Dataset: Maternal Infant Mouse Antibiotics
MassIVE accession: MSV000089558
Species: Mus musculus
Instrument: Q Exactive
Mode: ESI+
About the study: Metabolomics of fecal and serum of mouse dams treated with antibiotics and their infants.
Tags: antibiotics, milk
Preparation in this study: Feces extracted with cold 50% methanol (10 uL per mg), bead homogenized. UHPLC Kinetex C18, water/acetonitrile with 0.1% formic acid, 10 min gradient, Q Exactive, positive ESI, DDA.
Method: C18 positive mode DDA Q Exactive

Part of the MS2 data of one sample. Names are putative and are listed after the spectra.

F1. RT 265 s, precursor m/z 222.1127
S (25-100%): 222.1128 [C12H16NO3+ (precursor)], 178.1229 [C11H16NO+ loss of CO2], 165.0548 [C9H9O3+ loss of C3H7N], 155.9748, 119.0493 [C8H7O+], 58.0657 [C3H8N+]
M (5-25%): 200.9724, 182.9619, 179.1263, 177.9568, 166.0865 [C9H12NO2+ loss of C3H4O], 163.0390 [C9H7O3+ loss of C3H9N], 159.9694, 159.9460, 156.9827, 141.9588, 140.9619, 137.9643, 135.0442 [C8H7O2+ loss of C4H9NO], 121.0649 [C8H9O+], 113.9639, 107.0494 [C7H7O+], 93.0701 [C7H9+], 91.0543 [C7H7+], 79.0545 [C6H7+], 60.0812 [C3H10N+], 59.0734, 57.0704 [C4H9+]
F2. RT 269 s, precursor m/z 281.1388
S (25-100%): 135.0806 [C9H11O+], 133.0650 [C9H9O+], 107.0857 [C8H11+]
M (5-25%): 257.8770, 231.8998, 225.1023, 224.1283, 213.8890, 145.1014 [C11H13+], 134.0685, 119.0858 [C9H11+], 113.0598 [C6H9O2+], 111.0441 [C6H7O2+], 109.1013 [C8H13+], 90.9768, 89.0599 [C4H9O2+], 83.0494 [C5H7O+], 69.0702 [C5H9+], 69.0339 [C4H5O+], 57.0704 [C4H9+], 57.0340 [C3H5O+]
W (0-5%): 241.8840, 225.1316, 136.0839, 97.1013, 95.0857 [C7H11+], 71.0859 [C5H11+], 61.0289 [C2H5O2+]
F3. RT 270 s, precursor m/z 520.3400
S (25-100%): 184.0735 [C5H15NO4P+]
M (5-25%): 185.0770, 104.1071 [C5H14NO+], 86.0966 [C5H12N+]
W (0-5%): 125.0000 [C2H6O4P+], 60.0813 [C3H10N+]
F4. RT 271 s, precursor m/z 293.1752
S (25-100%): 293.1749 [C17H25O4+ (precursor)], 237.1125 [C13H17O4+ loss of C4H8]
M (5-25%): 238.1156, 221.1176 [C13H17O3+ loss of C4H8O], 219.1020 [C13H15O3+ loss of C4H10O], 209.1175 [C12H17O3+ loss of C5H8O], 203.1068 [C13H15O2+ loss of C4H10O2], 191.1066 [C12H15O2+], 181.0498 [C9H9O4+], 161.0963 [C11H13O+], 153.0546 [C8H9O3+], 133.0650 [C9H9O+], 109.1015 [C8H13+], 95.0856 [C7H11+], 57.0704 [C4H9+]
W (0-5%): 277.2373, 251.1280 [C14H19O4+ loss of C3H6], 210.1207, 165.0549 [C9H9O3+], 149.1327 [C11H17+], 149.0964 [C10H13O+], 123.1169 [C9H15+], 123.0803 [C8H11O+], 121.1014 [C9H13+], 111.0441 [C6H7O2+], 93.0702 [C7H9+], 89.0598, 71.0859 [C5H11+]
F5. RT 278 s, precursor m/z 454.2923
S (25-100%): 313.2741 [C19H37O3+]
M (5-25%): 314.3727, 314.2773, 309.1211, 282.2799 [C18H36NO+], 266.1391, 248.1284 [C14H18NO3+], 239.1496, 226.0817, 194.0813 [C10H12NO3+], 166.0863 [C9H12NO2+], 155.0107 [C3H8O5P+], 133.0863 [C6H13O3+], 109.1012 [C8H13+], 104.1072, 97.1015 [C7H13+], 95.0857 [C7H11+], 91.8927, 91.8901, 89.0599 [C4H9O2+], 85.1014 [C6H13+], 81.0702 [C6H9+], 71.0859 [C5H11+], 69.0703 [C5H9+], 67.0547 [C5H7+], 62.0605 [C2H8NO+], 57.0705 [C4H9+]
W (0-5%): 210.1853 [C13H24NO+]
F6. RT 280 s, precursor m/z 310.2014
S (25-100%): 293.1750 [C17H25O4+ loss of NH3]
M (5-25%): 294.1783, 265.1807 [C16H25O3+ loss of CH3NO], 237.1125 [C13H17O4+ loss of C4H11N], 219.1019, 203.1070, 194.1176 [C11H16NO2+], 191.1068 [C12H15O2+], 156.0769, 156.0116, 149.1329 [C11H17+], 131.0858 [C10H11+], 125.0963 [C8H13O+], 123.1170 [C9H15+], 121.1014 [C9H13+], 109.1014 [C8H13+], 108.0445, 57.0704 [C4H9+]
W (0-5%): 268.1905 [C15H26NO3+ loss of C2H2O], 251.1277, 245.1035, 209.1173, 149.0962, 137.0962 [C9H13O+], 98.9842, 97.0649, 81.0701, 69.0702
F7. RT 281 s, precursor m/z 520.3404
S (25-100%): 184.0735 [C5H15NO4P+]
M (5-25%): 125.0000 [C2H6O4P+], 104.1071 [C5H14NO+], 86.0966 [C5H12N+]
W (0-5%): 185.0769, 60.0813
F8. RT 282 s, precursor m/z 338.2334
S (25-100%): 293.1753 [C17H25O4+ loss of C2H7N], 171.1171 [C13H15+], 133.0650 [C9H9O+]
M (5-25%): 294.1785, 237.1128 [C13H17O4+], 189.1275 [C13H17O+], 156.0936, 145.1014 [C11H13+], 134.0684, 119.0858 [C9H11+], 91.0544 [C7H7+]
W (0-5%): 302.2851, 207.7915, 172.1205, 159.1169, 143.0858, 133.1020, 133.0861, 123.0805 [C8H11O+], 111.0805, 109.1014, 95.0858, 91.8925, 89.0600, 89.0479, 81.0701, 71.0858, 57.0704 [C4H9+]
F9. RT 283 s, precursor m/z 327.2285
S (25-100%): 194.1178 [C11H16NO2+]
M (5-25%): 268.1911 [C15H26NO3+ loss of C2H5NO], 212.1283 [C11H18NO3+], 195.1213, 176.1072 [C11H14NO+], 167.1069 [C10H15O2+], 166.1228 [C10H16NO+], 149.0963 [C10H13O+], 148.1124 [C10H14N+], 134.0966 [C9H12N+], 121.1014 [C9H13+]
W (0-5%): 269.1950, 250.1803, 210.1211, 186.2222, 177.1104, 152.1072, 131.0857, 107.0856, 98.9843, 96.0445 [C5H6NO+], 95.0856
F10. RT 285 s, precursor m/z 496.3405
S (25-100%): 184.0735 [C5H15NO4P+], 104.1071 [C5H14NO+]
M (5-25%): 125.0000 [C2H6O4P+], 86.0966 [C5H12N+], 60.0813 [C3H10N+]
W (0-5%): 496.3402 [C24H51NO7P+ (precursor)], 478.3297, 185.0769, 105.1105
F11. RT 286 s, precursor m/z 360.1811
S (25-100%): 163.0756 [C10H11O2+], 105.0336 [C7H5O+]
M (5-25%): 171.0654 [C8H11O4+], 164.0789, 153.0549 [C8H9O3+]
W (0-5%): 125.0600, 106.0370
F12. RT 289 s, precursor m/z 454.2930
S (25-100%): 313.2742 [C19H37O3+]
M (5-25%): 314.2774, 282.2798 [C18H36NO+], 266.1386, 248.1283 [C14H18NO3+], 195.0653 [C10H11O4+], 194.0813 [C10H12NO3+], 166.0866 [C9H12NO2+], 155.0109 [C3H8O5P+], 149.0600 [C9H9O2+], 123.0807 [C8H11O+], 109.1015 [C8H13+], 99.0807 [C6H11O+], 95.0856 [C7H11+], 93.0699 [C7H9+], 91.8914, 85.1015 [C6H13+], 81.0702 [C6H9+], 71.0860 [C5H11+], 62.0606 [C2H8NO+], 57.0705 [C4H9+]
W (0-5%): 409.2687, 227.0921, 167.0714 [C9H11O3+], 153.0916, 133.0862 [C6H13O3+], 117.1314, 83.0857 [C6H11+]
F13. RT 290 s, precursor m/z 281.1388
S (25-100%): 133.0650 [C9H9O+]
M (5-25%): 134.0683
W (0-5%): 257.8771, 224.1285, 123.0807, 113.0599, 109.1014, 107.0857, 95.0857, 95.0493, 87.0442
F14. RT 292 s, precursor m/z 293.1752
S (25-100%): 293.1751 [C17H25O4+ (precursor)], 237.1125 [C13H17O4+ loss of C4H8]
M (5-25%): 251.1281 [C14H19O4+ loss of C3H6], 238.1159, 221.1176 [C13H17O3+ loss of C4H8O], 219.1020 [C13H15O3+ loss of C4H10O], 209.1175 [C12H17O3+ loss of C5H8O], 203.1069 [C13H15O2+ loss of C4H10O2], 191.1069 [C12H15O2+], 181.0497 [C9H9O4+], 161.0964 [C11H13O+], 153.0550 [C8H9O3+], 149.1327 [C11H17+], 57.0704 [C4H9+]
W (0-5%): 177.0910 [C11H13O2+], 173.0963 [C12H13O+], 165.0549 [C9H9O3+], 163.1118 [C11H15O+], 159.0807 [C11H11O+], 151.0967 [C6H15O4+], 149.0963 [C10H13O+], 145.1012 [C11H13+], 137.0963 [C9H13O+], 111.0441 [C6H7O2+], 107.0856 [C8H11+], 101.0235 [C4H5O3+], 97.0649 [C6H9O+], 95.0856 [C7H11+]
F15. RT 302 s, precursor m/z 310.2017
S (25-100%): 293.1750 [C17H25O4+ loss of NH3], 194.1178 [C11H16NO2+]
M (5-25%): 294.1786, 268.1911 [C15H26NO3+ loss of C2H2O], 237.1123 [C13H17O4+ loss of C4H11N], 212.1279 [C11H18NO3+ loss of C6H10O], 195.1212, 191.1069 [C12H15O2+], 176.1072 [C11H14NO+], 167.1069 [C10H15O2+], 166.1230 [C10H16NO+], 156.0770, 156.0116, 149.0964 [C10H13O+], 148.1120, 134.0966, 121.1014 [C9H13+], 98.9843, 96.0445, 81.0702 [C6H9+], 57.0704 [C4H9+]
W (0-5%): 223.1697, 219.1020, 125.0600, 111.0441, 107.0856, 95.0855 [C7H11+], 93.0700 [C7H9+]
F16. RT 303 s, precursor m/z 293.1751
S (25-100%): 293.1750 [C17H25O4+ (precursor)], 237.1124 [C13H17O4+ loss of C4H8]
M (5-25%): 251.1284 [C14H19O4+ loss of C3H6], 238.1157, 221.1176 [C13H17O3+ loss of C4H8O], 219.1020 [C13H15O3+ loss of C4H10O], 209.1174 [C12H17O3+ loss of C5H8O], 203.1066 [C13H15O2+ loss of C4H10O2], 191.1068 [C12H15O2+], 181.0497 [C9H9O4+], 161.0964 [C11H13O+], 153.0549 [C8H9O3+], 149.1327 [C11H17+], 57.0704 [C4H9+]
W (0-5%): 247.1694 [C16H23O2+ loss of CH2O2], 177.0912 [C11H13O2+], 173.0963 [C12H13O+], 165.0547 [C9H9O3+], 163.1120 [C11H15O+], 159.0806 [C11H11O+], 149.0963 [C10H13O+], 145.1013 [C11H13+], 137.0964 [C9H13O+], 111.0443 [C6H7O2+], 109.1013 [C8H13+], 107.0857 [C8H11+], 101.0234 [C4H5O3+], 55.0184 [C3H3O+]
F17. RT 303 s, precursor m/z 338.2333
S (25-100%): 293.1749 [C17H25O4+ loss of C2H7N], 133.0648 [C9H9O+]
M (5-25%): 294.1781, 283.1463, 237.1123 [C13H17O4+], 228.1237 [C11H18NO4+], 221.1174 [C13H17O3+], 219.1021, 208.0965 [C11H14NO3+], 191.1067 [C12H15O2+], 180.1016 [C10H14NO2+], 165.0548 [C9H9O3+], 123.1170 [C9H15+], 109.1014 [C8H13+], 107.0857 [C8H11+], 99.0443 [C5H7O2+], 95.0857 [C7H11+], 91.8921, 83.0858 [C6H11+], 81.0700 [C6H9+], 72.0810, 71.0858 [C5H11+], 69.0702 [C5H9+], 57.0704 [C4H9+]
W (0-5%): 275.1635, 134.0682, 126.0549, 93.0700 [C7H9+]
F18. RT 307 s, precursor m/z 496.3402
S (25-100%): 184.0735 [C5H15NO4P+], 104.1071 [C5H14NO+]
M (5-25%): 185.0768, 125.0000 [C2H6O4P+], 86.0966 [C5H12N+], 60.0813 [C3H10N+]
W (0-5%): 496.3401 [C24H51NO7P+ (precursor)], 105.1105
F19. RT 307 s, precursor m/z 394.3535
S (25-100%): 377.3270 [C21H45O5+ loss of NH3], 195.1230 [C8H19O5+], 133.0861, 89.0598, 85.1014 [C6H13+], 71.0859 [C5H11+], 57.0704 [C4H9+]
M (5-25%): 279.1711, 263.1760, 262.1627, 261.1600, 243.1489, 239.1492, 216.1386, 215.1547, 190.1593 [C13H20N+], 151.0965 [C6H15O4+], 109.1012 [C8H13+], 83.0857 [C6H11+], 69.0703 [C5H9+]
W (0-5%): 378.3314, 255.7182, 196.1269, 186.9365, 171.2088, 149.0239, 121.1015 [C9H13+], 76.0959
F20. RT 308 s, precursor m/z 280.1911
S (25-100%): 280.1911 [C16H26NO3+ (precursor)], 224.1285 [C12H18NO3+ loss of C4H8]
M (5-25%): 149.0236 [C8H5O3+]
W (0-5%): 225.1319, 195.0895, 178.1227, 165.0914, 150.0270, 137.0964, 133.0648 [C9H9O+], 119.0857, 109.1014 [C8H13+], 95.0857, 83.0858, 81.0702, 57.0704 [C4H9+]
F21. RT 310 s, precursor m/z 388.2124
S (25-100%): 163.0756 [C10H11O2+], 105.0337 [C7H5O+]
M (5-25%): 276.7110, 248.1880, 241.1077 [C12H17O5+], 225.0430, 223.0959 [C12H15O4+], 223.0636, 199.0968 [C10H15O4+], 193.8777, 164.0793, 150.0554 [C8H8NO2+], 134.0685, 133.0649 [C9H9O+], 126.0223, 123.1170 [C9H15+], 95.0855 [C7H11+], 94.9931, 91.8925, 90.9767, 89.0599, 83.0856 [C6H11+], 81.0702 [C6H9+], 64.0818, 62.9356, 57.0705 [C4H9+]
W (0-5%): 81.9562
F22. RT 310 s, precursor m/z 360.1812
S (25-100%): 163.0756 [C10H11O2+], 105.0336 [C7H5O+]
M (5-25%): 171.0654 [C8H11O4+], 164.0789, 153.0549 [C8H9O3+], 72.0812
W (0-5%): 227.1281, 125.0599 [C7H9O2+], 111.0442, 106.0370

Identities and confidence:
F1 (222.1127): Composition C12H16NO3+; not identified further. Estimated probability 1.00.
F2 (281.1388): Composition C15H21O5+; not identified further. Estimated probability 0.99.
F3 (520.3400): [M+H]+ of LPC 18:2, C26H50NO7P (rule-based lipid annotation).
F4 (293.1752): Likely formula C17H24O4 ([M+H]+, ion C17H25O4+). Estimated probability 0.93.
F5 (454.2923): lysophosphatidylethanolamine; LPE 16:0; C21H44NO7P; [M+H]+.
F6 (310.2014): Likely formula C17H24O4 ([M+NH4]+, ion C17H28NO4+).
F7 (520.3404): Lipid: LPC 18:2 (C26H50NO7P, [M+H]+).
F8 (338.2334): Likely formula C19H28O4 ([M+NH4]+, ion C19H32NO4+).
F9 (327.2285): Likely formula C17H27NO4 ([M+NH4]+, ion C17H31N2O4+).
F10 (496.3405): [M+H]+ of LPC 16:0, C24H50NO7P (rule-based lipid annotation).
F11 (360.1811): Composition C20H26NO5+; not identified further. Class: Benzene and substituted derivatives.
F12 (454.2930): Fragments are those of a lysophosphatidylethanolamine. Mass fits LPE 16:0, C21H44NO7P, as [M+H]+.
F13 (281.1388): Composition C15H21O5+; not identified further. Estimated probability 0.99.
F14 (293.1752): Composition C17H25O4+; not identified further.
F15 (310.2017): Composition C17H28NO4+; not identified further. Estimated probability 0.99.
F16 (293.1751): Composition C17H25O4+; not identified further. Estimated probability 1.00.
F17 (338.2333): Composition C19H32NO4+; not identified further. Estimated probability 0.93.
F18 (496.3402): Fragments are those of a lysophosphatidylcholine. Mass fits LPC 16:0, C24H50NO7P, as [M+H]+.
F19 (394.3535): Likely formula C21H44O5 ([M+NH4]+, ion C21H48NO5+). Class: Organooxygen compounds. Estimated probability 0.96.
Ranked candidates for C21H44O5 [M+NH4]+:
2-[2-[2-(2-tridecoxyethoxy)ethoxy]ethoxy]ethanol, CCCCCCCCCCCCCOCCOCCOCCOCCO, p=30%
2-[2-[2-[2-(11-methyldodecoxy)ethoxy]ethoxy]ethoxy]ethanol, CC(C)CCCCCCCCCCOCCOCCOCCOCCO, p=5%
other, p=65%
F20 (280.1911): Likely formula C16H25NO3 ([M+H]+, ion C16H26NO3+).
F21 (388.2124): Composition C22H30NO5+; not identified further. Estimated probability 0.96.
F22 (360.1812): Composition C20H26NO5+; not identified further. Class: Benzene and substituted derivatives. Estimated probability 0.92.
